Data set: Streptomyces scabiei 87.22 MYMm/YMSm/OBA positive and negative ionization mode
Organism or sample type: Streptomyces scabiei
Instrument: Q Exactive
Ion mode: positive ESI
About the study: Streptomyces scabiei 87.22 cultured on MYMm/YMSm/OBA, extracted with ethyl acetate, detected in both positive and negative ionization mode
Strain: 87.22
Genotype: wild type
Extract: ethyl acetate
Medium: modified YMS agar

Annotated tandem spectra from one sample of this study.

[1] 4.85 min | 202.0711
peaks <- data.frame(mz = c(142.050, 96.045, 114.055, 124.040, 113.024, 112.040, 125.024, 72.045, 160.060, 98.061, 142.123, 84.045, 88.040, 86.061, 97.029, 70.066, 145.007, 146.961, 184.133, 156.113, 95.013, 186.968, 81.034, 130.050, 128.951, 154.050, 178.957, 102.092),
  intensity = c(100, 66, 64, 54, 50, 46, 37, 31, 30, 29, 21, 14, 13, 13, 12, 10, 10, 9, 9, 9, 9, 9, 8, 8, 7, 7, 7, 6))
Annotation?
The ion is C8H12NO5+. Estimated probability 1.00.
Chance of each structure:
CC(=O)NC1C(=O)OC(CO)C(O)C1O as [M+H-H2O]+ 0.22
CC(=O)NC1=CC(O)C(CO)OC1=O as [M+H]+ 0.12
CC(=O)NC1C2OCC(O2)C2OC12O as [M+H]+ 0.05
none of these 0.61
Peak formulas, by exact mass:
160.060 = C6H10NO4+ (C2H2O lost)
154.050 = C7H8NO3+ (CH4O2 lost)
142.050 = C6H8NO3+ (C2H4O2 lost)
130.050 = C5H8NO3+ (C3H4O2 lost)
125.024 = C6H5O3+ (C2H7NO2 lost)
124.040 = C6H6NO2+ (C2H6O3 lost)
114.055 = C5H8NO2+ (C3H4O3 lost)
113.024 = C5H5O3+ (C3H7NO2 lost)
112.040 = C5H6NO2+ (C3H6O3 lost)
102.092 = C5H12NO+ (C3O4 lost)
98.061 = C5H8NO+
97.029 = C5H5O2+
96.045 = C5H6NO+
95.013 = C5H3O2+
88.040 = C3H6NO2+
86.061 = C4H8NO+
84.045 = C4H6NO+
81.034 = C5H5O+
72.045 = C3H6NO+
70.066 = C4H8N+

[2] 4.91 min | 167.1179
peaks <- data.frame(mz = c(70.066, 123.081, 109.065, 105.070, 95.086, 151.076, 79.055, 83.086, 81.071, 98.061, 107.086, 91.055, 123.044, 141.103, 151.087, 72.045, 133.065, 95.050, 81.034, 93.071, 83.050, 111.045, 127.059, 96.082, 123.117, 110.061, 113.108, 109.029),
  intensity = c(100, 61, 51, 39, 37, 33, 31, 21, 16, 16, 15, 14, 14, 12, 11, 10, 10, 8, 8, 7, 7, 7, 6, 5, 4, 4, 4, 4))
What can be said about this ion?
The ion is C9H15N2O+. Estimated probability 0.97.
Peak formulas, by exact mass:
151.087 = C8H11N2O+ (CH4 lost)
141.103 = C7H13N2O+ (C2H2 lost)
123.081 = C8H11O+ (CH4N2 lost)
109.065 = C7H9O+ (C2H6N2 lost)
107.086 = C8H11+ (CH4N2O lost)
105.070 = C8H9+ (CH6N2O lost)
98.061 = C5H8NO+ (C4H7N lost)
96.082 = C6H10N+ (C3H5NO lost)
95.086 = C7H11+ (C2H4N2O lost)
95.050 = C6H7O+ (C3H8N2 lost)
93.071 = C7H9+ (C2H6N2O lost)
91.055 = C7H7+ (C2H8N2O lost)
83.086 = C6H11+ (C3H4N2O lost)
83.050 = C5H7O+ (C4H8N2 lost)
81.071 = C6H9+ (C3H6N2O lost)
81.034 = C5H5O+ (C4H10N2 lost)
79.055 = C6H7+ (C3H8N2O lost)
72.045 = C3H6NO+ (C6H9N lost)
70.066 = C4H8N+ (C5H7NO lost)

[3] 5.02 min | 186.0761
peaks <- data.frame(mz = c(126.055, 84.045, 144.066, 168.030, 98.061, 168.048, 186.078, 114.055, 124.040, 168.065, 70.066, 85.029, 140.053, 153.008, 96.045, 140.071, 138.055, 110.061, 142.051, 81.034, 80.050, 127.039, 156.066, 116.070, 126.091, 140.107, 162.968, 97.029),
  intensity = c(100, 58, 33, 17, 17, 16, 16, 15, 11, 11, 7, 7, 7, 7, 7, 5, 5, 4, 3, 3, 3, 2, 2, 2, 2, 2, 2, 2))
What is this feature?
The ion is C8H12NO4+. Estimated probability 1.00.
Chance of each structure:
CC(=O)NC1C2OCC(O2)C(O)C1O as [M+H-H2O]+ 0.06
N-acetylglucosamine, CC(=O)NC1C(O)OC(CO)C(O)C1O as [M+H-2H2O]+ 0.05
CC(=O)NC1=CC(O)C(CO)OC1O as [M+H-H2O]+ 0.03
none of these 0.86
Peak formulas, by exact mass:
186.078 = C8H12NO4+ precursor
168.065 = C8H10NO3+ (H2O lost)
144.066 = C6H10NO3+ (C2H2O lost)
140.071 = C7H10NO2+ (CH2O2 lost)
138.055 = C7H8NO2+ (CH4O2 lost)
126.055 = C6H8NO2+ (C2H4O2 lost)
124.040 = C6H6NO2+ (C2H6O2 lost)
114.055 = C5H8NO2+ (C3H4O2 lost)
98.061 = C5H8NO+ (C3H4O3 lost)
96.045 = C5H6NO+ (C3H6O3 lost)
85.029 = C4H5O2+
84.045 = C4H6NO+
70.066 = C4H8N+

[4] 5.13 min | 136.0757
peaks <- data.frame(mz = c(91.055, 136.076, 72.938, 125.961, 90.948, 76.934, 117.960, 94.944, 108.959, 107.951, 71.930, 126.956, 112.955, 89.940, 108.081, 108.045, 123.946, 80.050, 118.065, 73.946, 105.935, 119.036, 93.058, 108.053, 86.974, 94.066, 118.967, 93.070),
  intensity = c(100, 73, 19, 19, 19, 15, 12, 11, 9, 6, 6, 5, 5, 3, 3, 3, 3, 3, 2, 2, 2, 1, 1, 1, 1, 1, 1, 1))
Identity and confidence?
The ion is C8H10NO+. Estimated probability 1.00.
Peak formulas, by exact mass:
136.076 = C8H10NO+ precursor
91.055 = C7H7+ (CH3NO lost)

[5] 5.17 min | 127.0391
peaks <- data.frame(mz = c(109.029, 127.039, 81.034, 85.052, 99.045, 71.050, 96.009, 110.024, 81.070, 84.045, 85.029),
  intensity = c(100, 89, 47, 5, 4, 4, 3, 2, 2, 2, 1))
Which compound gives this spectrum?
The ion is C6H7O3+. Estimated probability 1.00.
Peak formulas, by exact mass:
127.039 = C6H7O3+ precursor
109.029 = C6H5O2+ (H2O lost)
99.045 = C5H7O2+ (CO lost)
81.034 = C5H5O+ (CH2O2 lost)

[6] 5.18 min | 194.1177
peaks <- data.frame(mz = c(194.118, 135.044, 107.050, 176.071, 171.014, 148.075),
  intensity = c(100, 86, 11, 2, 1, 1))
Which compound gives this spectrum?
The ion is C11H16NO2+. Estimated probability 1.00.
Peak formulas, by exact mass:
194.118 = C11H16NO2+ precursor
135.044 = C8H7O2+ (C3H9N lost)
107.050 = C7H7O+ (C4H9NO lost)

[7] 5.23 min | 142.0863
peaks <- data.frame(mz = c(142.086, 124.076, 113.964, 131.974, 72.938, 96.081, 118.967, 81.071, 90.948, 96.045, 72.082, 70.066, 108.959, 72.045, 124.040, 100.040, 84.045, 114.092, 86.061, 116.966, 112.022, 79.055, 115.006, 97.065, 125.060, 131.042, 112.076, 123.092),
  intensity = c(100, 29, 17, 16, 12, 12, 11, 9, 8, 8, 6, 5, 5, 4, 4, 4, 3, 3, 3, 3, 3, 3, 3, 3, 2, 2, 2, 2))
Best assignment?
The ion is C7H12NO2+. Estimated probability 0.99.
Peak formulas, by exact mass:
142.086 = C7H12NO2+ precursor
125.060 = C7H9O2+ (NH3 lost)
124.076 = C7H10NO+ (H2O lost)
114.092 = C6H12NO+ (CO lost)
112.076 = C6H10NO+ (CH2O lost)
100.040 = C4H6NO2+ (C3H6 lost)
97.065 = C6H9O+ (CH3NO lost)
96.081 = C6H10N+ (CH2O2 lost)
96.045 = C5H6NO+ (C2H6O lost)
86.061 = C4H8NO+ (C3H4O lost)
84.045 = C4H6NO+ (C3H6O lost)
81.071 = C6H9+ (CH3NO2 lost)
79.055 = C6H7+ (CH5NO2 lost)
72.082 = C4H10N+ (C3H2O2 lost)
72.045 = C3H6NO+ (C4H6O lost)
70.066 = C4H8N+ (C3H4O2 lost)

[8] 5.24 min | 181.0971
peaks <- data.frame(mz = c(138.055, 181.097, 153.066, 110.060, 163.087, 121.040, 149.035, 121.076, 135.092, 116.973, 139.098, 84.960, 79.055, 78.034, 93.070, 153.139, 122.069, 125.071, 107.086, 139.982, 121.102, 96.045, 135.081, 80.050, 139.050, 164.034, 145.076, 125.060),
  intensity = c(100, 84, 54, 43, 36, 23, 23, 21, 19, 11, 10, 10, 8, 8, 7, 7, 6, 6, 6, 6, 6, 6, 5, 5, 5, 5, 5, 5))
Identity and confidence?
The ion is C9H13N2O2+. Estimated probability 0.99.
Peak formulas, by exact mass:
181.097 = C9H13N2O2+ precursor
163.087 = C9H11N2O+ (H2O lost)
153.066 = C7H9N2O2+ (C2H4 lost)
145.076 = C9H9N2+ (2 H2O lost)
139.050 = C6H7N2O2+ (C3H6 lost)
138.055 = C7H8NO2+ (C2H5N lost)
135.092 = C8H11N2+ (CH2O2 lost)
125.071 = C6H9N2O+ (C3H4O lost)
125.060 = C7H9O2+ (C2H4N2 lost)
121.076 = C7H9N2+ (C2H4O2 lost)
121.040 = C6H5N2O+ (C3H8O lost)
110.060 = C6H8NO+ (C3H5NO lost)
107.086 = C8H11+ (CH2N2O2 lost)
96.045 = C5H6NO+ (C4H7NO lost)
93.070 = C7H9+ (C2H4N2O2 lost)
80.050 = C5H6N+
79.055 = C6H7+
78.034 = C5H4N+

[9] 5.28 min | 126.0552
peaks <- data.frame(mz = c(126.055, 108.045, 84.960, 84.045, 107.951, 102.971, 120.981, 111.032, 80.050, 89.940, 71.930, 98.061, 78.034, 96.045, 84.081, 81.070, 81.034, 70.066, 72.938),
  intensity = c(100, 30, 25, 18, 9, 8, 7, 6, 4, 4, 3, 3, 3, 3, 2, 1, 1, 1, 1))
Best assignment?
Ion C6H8NO2+, likely [M+H]+ of C6H7NO2; structure open. Estimated probability 0.91.
Chance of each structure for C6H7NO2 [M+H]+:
1-(3-hydroxy-1H-pyrrol-2-yl)ethanone, CC(=O)c1[nH]ccc1O 0.04
CC(=O)c1cc[nH]c1O (in silico) 0.04
1-(5-hydroxy-1H-pyrrol-2-yl)ethanone, CC(=O)c1ccc(O)[nH]1 0.04
none of these 0.88
Peak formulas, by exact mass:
126.055 = C6H8NO2+ precursor
111.032 = C5H5NO2+•
108.045 = C6H6NO+ (H2O lost)
98.061 = C5H8NO+ (CO lost)
96.045 = C5H6NO+ (CH2O lost)
84.045 = C4H6NO+ (C2H2O lost)
80.050 = C5H6N+ (CH2O2 lost)
78.034 = C5H4N+ (CH4O2 lost)

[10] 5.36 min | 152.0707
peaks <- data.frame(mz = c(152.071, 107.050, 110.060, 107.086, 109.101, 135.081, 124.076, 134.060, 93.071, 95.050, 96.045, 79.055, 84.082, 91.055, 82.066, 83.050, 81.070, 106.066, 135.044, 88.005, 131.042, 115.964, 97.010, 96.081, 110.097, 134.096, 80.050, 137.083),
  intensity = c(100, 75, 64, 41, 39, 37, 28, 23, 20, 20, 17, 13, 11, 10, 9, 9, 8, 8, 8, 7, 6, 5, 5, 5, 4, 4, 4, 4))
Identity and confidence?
The ion is C8H10NO2+. Estimated probability 1.00.
Peak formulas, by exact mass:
152.071 = C8H10NO2+ precursor
135.044 = C8H7O2+ (NH3 lost)
134.060 = C8H8NO+ (H2O lost)
124.076 = C7H10NO+ (CO lost)
110.060 = C6H8NO+ (C2H2O lost)
107.050 = C7H7O+ (CH3NO lost)
106.066 = C7H8N+ (CH2O2 lost)
96.081 = C6H10N+ (C2O2 lost)
96.045 = C5H6NO+ (C3H4O lost)
95.050 = C6H7O+ (C2H3NO lost)
93.071 = C7H9+ (CHNO2 lost)
91.055 = C7H7+ (CH3NO2 lost)
83.050 = C5H7O+ (C3H3NO lost)
82.066 = C5H8N+ (C3H2O2 lost)
81.070 = C6H9+ (C2HNO2 lost)
80.050 = C5H6N+ (C3H4O2 lost)
79.055 = C6H7+ (C2H3NO2 lost)

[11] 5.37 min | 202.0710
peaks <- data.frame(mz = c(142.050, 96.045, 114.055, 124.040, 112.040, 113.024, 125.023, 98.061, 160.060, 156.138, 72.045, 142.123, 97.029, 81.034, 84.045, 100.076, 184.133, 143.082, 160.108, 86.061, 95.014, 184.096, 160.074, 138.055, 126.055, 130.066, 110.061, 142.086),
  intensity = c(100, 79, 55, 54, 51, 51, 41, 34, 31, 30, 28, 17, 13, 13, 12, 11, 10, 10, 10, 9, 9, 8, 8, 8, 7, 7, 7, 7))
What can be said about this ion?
The ion is C8H12NO5+. Estimated probability 1.00.
Chance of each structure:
CC(=O)NC1C(=O)OC(CO)C(O)C1O as [M+H-H2O]+ 0.22
CC(=O)NC1=CC(O)C(CO)OC1=O as [M+H]+ 0.12
CC(=O)NC1C2OCC(O2)C2OC12O as [M+H]+ 0.05
none of these 0.61
Peak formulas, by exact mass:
160.060 = C6H10NO4+ (C2H2O lost)
142.050 = C6H8NO3+ (C2H4O2 lost)
138.055 = C7H8NO2+ (CH2O2 + H2O lost)
126.055 = C6H8NO2+ (C2H4O3 lost)
125.023 = C6H5O3+ (C2H7NO2 lost)
124.040 = C6H6NO2+ (C2H6O3 lost)
114.055 = C5H8NO2+ (C3H4O3 lost)
113.024 = C5H5O3+ (C3H7NO2 lost)
112.040 = C5H6NO2+ (C3H6O3 lost)
110.061 = C6H8NO+ (C2H4O4 lost)
100.076 = C5H10NO+
98.061 = C5H8NO+
97.029 = C5H5O2+
96.045 = C5H6NO+
95.014 = C5H3O2+
86.061 = C4H8NO+
84.045 = C4H6NO+
81.034 = C5H5O+
72.045 = C3H6NO+

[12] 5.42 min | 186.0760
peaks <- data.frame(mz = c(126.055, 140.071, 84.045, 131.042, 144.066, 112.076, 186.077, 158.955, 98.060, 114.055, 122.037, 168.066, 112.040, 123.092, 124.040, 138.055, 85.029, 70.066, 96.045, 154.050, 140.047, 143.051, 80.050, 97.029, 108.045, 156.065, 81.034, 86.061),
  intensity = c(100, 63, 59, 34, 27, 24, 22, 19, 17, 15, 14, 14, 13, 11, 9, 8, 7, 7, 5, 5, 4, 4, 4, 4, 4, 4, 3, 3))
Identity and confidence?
The ion is C8H12NO4+. Estimated probability 0.99.
Peak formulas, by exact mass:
186.077 = C8H12NO4+ precursor
168.066 = C8H10NO3+ (H2O lost)
154.050 = C7H8NO3+ (CH4O lost)
144.066 = C6H10NO3+ (C2H2O lost)
140.071 = C7H10NO2+ (CH2O2 lost)
138.055 = C7H8NO2+ (CH4O2 lost)
126.055 = C6H8NO2+ (C2H4O2 lost)
124.040 = C6H6NO2+ (C2H6O2 lost)
122.037 = C7H6O2+•
114.055 = C5H8NO2+ (C3H4O2 lost)
112.076 = C6H10NO+ (C2H2O3 lost)
112.040 = C5H6NO2+ (C3H6O2 lost)
98.060 = C5H8NO+ (C3H4O3 lost)
96.045 = C5H6NO+ (C3H6O3 lost)
85.029 = C4H5O2+
84.045 = C4H6NO+
70.066 = C4H8N+

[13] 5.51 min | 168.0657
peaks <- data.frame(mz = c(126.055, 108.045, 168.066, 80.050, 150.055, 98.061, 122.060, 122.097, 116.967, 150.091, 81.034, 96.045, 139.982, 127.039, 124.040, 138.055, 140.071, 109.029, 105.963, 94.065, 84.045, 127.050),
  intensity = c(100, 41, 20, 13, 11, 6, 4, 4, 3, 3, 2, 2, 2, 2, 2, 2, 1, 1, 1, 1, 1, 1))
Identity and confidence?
The ion is C8H10NO3+. Estimated probability 0.99.
Peak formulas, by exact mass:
168.066 = C8H10NO3+ precursor
150.055 = C8H8NO2+ (H2O lost)
126.055 = C6H8NO2+ (C2H2O lost)
122.060 = C7H8NO+ (CH2O2 lost)
108.045 = C6H6NO+ (C2H4O2 lost)
98.061 = C5H8NO+ (C3H2O2 lost)
80.050 = C5H6N+ (C3H4O3 lost)

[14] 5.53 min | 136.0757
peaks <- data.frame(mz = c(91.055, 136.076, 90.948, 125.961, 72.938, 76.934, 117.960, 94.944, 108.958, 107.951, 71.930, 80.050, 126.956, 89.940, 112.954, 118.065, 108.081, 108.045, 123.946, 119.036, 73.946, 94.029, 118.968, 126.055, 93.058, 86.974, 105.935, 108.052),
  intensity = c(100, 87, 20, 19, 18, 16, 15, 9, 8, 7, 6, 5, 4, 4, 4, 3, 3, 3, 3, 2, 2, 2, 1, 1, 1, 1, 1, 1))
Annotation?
The ion is C8H10NO+. Estimated probability 1.00.
Peak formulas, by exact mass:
136.076 = C8H10NO+ precursor
91.055 = C7H7+ (CH3NO lost)
80.050 = C5H6N+ (C3H4O lost)

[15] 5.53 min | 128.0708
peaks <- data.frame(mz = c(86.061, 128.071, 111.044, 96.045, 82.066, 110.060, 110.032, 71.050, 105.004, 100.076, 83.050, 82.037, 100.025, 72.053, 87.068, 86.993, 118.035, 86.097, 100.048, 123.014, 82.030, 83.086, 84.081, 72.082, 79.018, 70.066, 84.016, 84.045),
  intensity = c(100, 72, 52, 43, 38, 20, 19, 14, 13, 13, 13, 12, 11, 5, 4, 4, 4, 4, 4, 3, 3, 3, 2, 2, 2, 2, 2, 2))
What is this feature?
The ion is C6H10NO2+. Estimated probability 0.99.
Peak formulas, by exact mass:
128.071 = C6H10NO2+ precursor
111.044 = C6H7O2+ (NH3 lost)
110.060 = C6H8NO+ (H2O lost)
100.076 = C5H10NO+ (CO lost)
96.045 = C5H6NO+ (CH4O lost)
86.061 = C4H8NO+ (C2H2O lost)
83.050 = C5H7O+ (CH3NO lost)
82.066 = C5H8N+ (CH2O2 lost)
71.050 = C4H7O+ (C2H3NO lost)

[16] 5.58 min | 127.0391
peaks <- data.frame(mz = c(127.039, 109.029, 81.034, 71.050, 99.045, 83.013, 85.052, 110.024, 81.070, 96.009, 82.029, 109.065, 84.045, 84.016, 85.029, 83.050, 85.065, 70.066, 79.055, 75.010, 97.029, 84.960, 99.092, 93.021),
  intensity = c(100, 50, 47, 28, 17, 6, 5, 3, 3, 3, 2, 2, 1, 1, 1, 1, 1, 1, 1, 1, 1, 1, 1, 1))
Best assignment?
The ion is C6H7O3+. May be an in-source fragment. Estimated probability 1.00.
Peak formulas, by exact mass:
127.039 = C6H7O3+ precursor
109.029 = C6H5O2+ (H2O lost)
99.045 = C5H7O2+ (CO lost)
83.013 = C4H3O2+ (C2H4O lost)
81.034 = C5H5O+ (CH2O2 lost)
71.050 = C4H7O+ (C2O2 lost)

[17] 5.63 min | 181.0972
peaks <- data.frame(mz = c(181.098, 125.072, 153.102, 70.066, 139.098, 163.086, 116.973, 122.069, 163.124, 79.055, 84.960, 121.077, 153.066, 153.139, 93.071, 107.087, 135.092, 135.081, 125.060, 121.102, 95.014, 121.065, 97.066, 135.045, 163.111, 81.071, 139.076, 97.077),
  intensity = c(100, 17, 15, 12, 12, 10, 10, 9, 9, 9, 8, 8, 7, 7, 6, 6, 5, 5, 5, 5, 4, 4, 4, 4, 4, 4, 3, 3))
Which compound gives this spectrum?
The ion is C9H13N2O2+. Estimated probability 0.96.
Peak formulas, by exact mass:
181.098 = C9H13N2O2+ precursor
163.086 = C9H11N2O+ (H2O lost)
153.102 = C8H13N2O+ (CO lost)
153.066 = C7H9N2O2+ (C2H4 lost)
139.076 = C8H11O2+ (CH2N2 lost)
135.092 = C8H11N2+ (CH2O2 lost)
125.072 = C6H9N2O+ (C3H4O lost)
125.060 = C7H9O2+ (C2H4N2 lost)
121.077 = C7H9N2+ (C2H4O2 lost)
121.065 = C8H9O+ (CH4N2O lost)
107.087 = C8H11+ (CH2N2O2 lost)
97.077 = C5H9N2+ (C4H4O2 lost)
97.066 = C6H9O+ (C3H4N2O lost)
95.014 = C5H3O2+ (C4H10N2 lost)
93.071 = C7H9+ (C2H4N2O2 lost)
81.071 = C6H9+
79.055 = C6H7+
70.066 = C4H8N+

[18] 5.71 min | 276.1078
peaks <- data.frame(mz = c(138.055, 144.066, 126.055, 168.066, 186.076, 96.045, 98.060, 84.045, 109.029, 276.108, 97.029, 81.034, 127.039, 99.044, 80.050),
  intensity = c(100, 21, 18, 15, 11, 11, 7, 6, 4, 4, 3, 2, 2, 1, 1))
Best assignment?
The ion is C11H18NO7+. Estimated probability 1.00.
Peak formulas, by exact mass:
276.108 = C11H18NO7+ precursor
186.076 = C8H12NO4+ (C3H6O3 lost)
168.066 = C8H10NO3+
144.066 = C6H10NO3+
138.055 = C7H8NO2+
126.055 = C6H8NO2+
98.060 = C5H8NO+
96.045 = C5H6NO+
84.045 = C4H6NO+

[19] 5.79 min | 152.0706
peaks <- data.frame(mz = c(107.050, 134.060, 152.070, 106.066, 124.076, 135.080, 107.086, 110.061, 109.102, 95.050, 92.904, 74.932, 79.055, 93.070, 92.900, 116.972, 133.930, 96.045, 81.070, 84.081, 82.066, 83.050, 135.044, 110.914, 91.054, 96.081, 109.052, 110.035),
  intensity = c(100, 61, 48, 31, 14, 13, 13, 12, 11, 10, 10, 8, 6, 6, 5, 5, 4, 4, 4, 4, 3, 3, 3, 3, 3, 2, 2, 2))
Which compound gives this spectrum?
The ion is C8H10NO2+. Estimated probability 1.00.
Peak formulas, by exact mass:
152.070 = C8H10NO2+ precursor
134.060 = C8H8NO+ (H2O lost)
124.076 = C7H10NO+ (CO lost)
110.061 = C6H8NO+ (C2H2O lost)
107.050 = C7H7O+ (CH3NO lost)
106.066 = C7H8N+ (CH2O2 lost)
95.050 = C6H7O+ (C2H3NO lost)
93.070 = C7H9+ (CHNO2 lost)
79.055 = C6H7+ (C2H3NO2 lost)

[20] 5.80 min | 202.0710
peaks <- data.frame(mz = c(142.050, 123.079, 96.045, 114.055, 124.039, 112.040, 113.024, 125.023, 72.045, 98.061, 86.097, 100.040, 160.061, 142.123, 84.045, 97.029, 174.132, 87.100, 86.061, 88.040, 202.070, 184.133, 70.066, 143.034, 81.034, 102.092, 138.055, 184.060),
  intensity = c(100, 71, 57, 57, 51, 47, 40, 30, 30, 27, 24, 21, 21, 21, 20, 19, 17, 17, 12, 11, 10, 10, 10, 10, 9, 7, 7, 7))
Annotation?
The ion is C8H12NO5+. Estimated probability 0.99.
Chance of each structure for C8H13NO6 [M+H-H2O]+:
CC(=O)NC1C(=O)OC(CO)C(O)C1O 0.08
CC(=O)NC(C=O)C(O)C(=O)C(O)CO (in silico) 0.03
none of these 0.89
Peak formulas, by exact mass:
202.070 = C8H12NO5+ precursor
184.060 = C8H10NO4+ (H2O lost)
160.061 = C6H10NO4+ (C2H2O lost)
143.034 = C6H7O4+ (C2H5NO lost)
142.050 = C6H8NO3+ (C2H4O2 lost)
138.055 = C7H8NO2+ (CH2O2 + H2O lost)
125.023 = C6H5O3+ (C2H7NO2 lost)
124.039 = C6H6NO2+ (C2H6O3 lost)
114.055 = C5H8NO2+ (C3H4O3 lost)
113.024 = C5H5O3+ (C3H7NO2 lost)
112.040 = C5H6NO2+ (C3H6O3 lost)
102.092 = C5H12NO+ (C3O4 lost)
100.040 = C4H6NO2+
98.061 = C5H8NO+
97.029 = C5H5O2+
96.045 = C5H6NO+
88.040 = C3H6NO2+
86.097 = C5H12N+
86.061 = C4H8NO+
84.045 = C4H6NO+
81.034 = C5H5O+
72.045 = C3H6NO+
70.066 = C4H8N+

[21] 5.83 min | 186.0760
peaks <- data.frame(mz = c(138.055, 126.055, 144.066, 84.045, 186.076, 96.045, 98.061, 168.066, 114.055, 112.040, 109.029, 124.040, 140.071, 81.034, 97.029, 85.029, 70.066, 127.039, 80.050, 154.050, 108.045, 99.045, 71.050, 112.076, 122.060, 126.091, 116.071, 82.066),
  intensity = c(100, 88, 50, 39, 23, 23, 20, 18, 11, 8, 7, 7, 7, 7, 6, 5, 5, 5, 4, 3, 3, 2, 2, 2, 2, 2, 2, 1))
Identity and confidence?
The ion is C8H12NO4+. Estimated probability 1.00.
Chance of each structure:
N-acetylglucosamine, CC(=O)NC1C(O)OC(CO)C(O)C1O as [M+H-2H2O]+ 0.30
N-Acetyl-D-Mannosamine, CC(=O)NC(C=O)C(O)C(O)C(O)CO as [M+H-2H2O]+ 0.13
CC(=O)NC1C2OCC(O2)C(O)C1O as [M+H-H2O]+ 0.09
2-Acetamidoglucal, CC(=O)NC1=COC(CO)C(O)C1O as [M+H-H2O]+ 0.08
CC(=O)NC1=CC(O)C(CO)OC1O as [M+H-H2O]+ 0.06
none of these 0.34
Peak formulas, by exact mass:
186.076 = C8H12NO4+ precursor
168.066 = C8H10NO3+ (H2O lost)
144.066 = C6H10NO3+ (C2H2O lost)
140.071 = C7H10NO2+ (CH2O2 lost)
138.055 = C7H8NO2+ (CH4O2 lost)
127.039 = C6H7O3+ (C2H5NO lost)
126.055 = C6H8NO2+ (C2H4O2 lost)
124.040 = C6H6NO2+ (C2H6O2 lost)
114.055 = C5H8NO2+ (C3H4O2 lost)
112.040 = C5H6NO2+ (C3H6O2 lost)
109.029 = C6H5O2+ (C2H7NO2 lost)
98.061 = C5H8NO+ (C3H4O3 lost)
97.029 = C5H5O2+ (C3H7NO2 lost)
96.045 = C5H6NO+ (C3H6O3 lost)
85.029 = C4H5O2+
84.045 = C4H6NO+
81.034 = C5H5O+
80.050 = C5H6N+
70.066 = C4H8N+

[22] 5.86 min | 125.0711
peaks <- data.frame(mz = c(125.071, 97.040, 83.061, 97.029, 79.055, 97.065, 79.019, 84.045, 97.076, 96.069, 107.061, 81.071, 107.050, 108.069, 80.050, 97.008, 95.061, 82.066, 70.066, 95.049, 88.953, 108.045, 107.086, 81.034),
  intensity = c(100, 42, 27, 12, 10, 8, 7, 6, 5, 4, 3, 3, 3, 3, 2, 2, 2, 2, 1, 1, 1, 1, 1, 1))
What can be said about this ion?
The ion is C6H9N2O+. Estimated probability 0.95.
Peak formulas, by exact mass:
125.071 = C6H9N2O+ precursor
107.061 = C6H7N2+ (H2O lost)
97.076 = C5H9N2+ (CO lost)
97.040 = C4H5N2O+ (C2H4 lost)
95.061 = C5H7N2+ (CH2O lost)
84.045 = C4H6NO+ (C2H3N lost)
83.061 = C4H7N2+ (C2H2O lost)
82.066 = C5H8N+ (HNCO lost)
80.050 = C5H6N+ (CH3NO lost)
79.019 = C5H3O+ (CH6N2 lost)
